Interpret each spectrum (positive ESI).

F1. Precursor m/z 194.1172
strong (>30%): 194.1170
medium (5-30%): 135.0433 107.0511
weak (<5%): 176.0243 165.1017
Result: The ion is C11H16NO2+. Estimated probability 0.95. It comes off at 6.1 min.
Assigned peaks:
  135.0433 C8H7O2+ loss of C3H9N
  194.1170 C11H16NO2+ precursor

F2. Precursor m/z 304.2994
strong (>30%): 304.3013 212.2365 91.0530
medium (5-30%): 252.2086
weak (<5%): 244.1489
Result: The ion is C21H38N+. Likely class: Benzene and substituted derivatives. Estimated probability 1.00. It comes off at 2.6 min.
Assigned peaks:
  91.0530 C7H7+
  212.2365 C14H30N+ loss of C7H8
  304.3013 C21H38N+ precursor

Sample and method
Instrument: maXis
This injection: run type: blank
Study: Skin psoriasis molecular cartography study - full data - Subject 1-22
Tags: Skin, Psoriasis
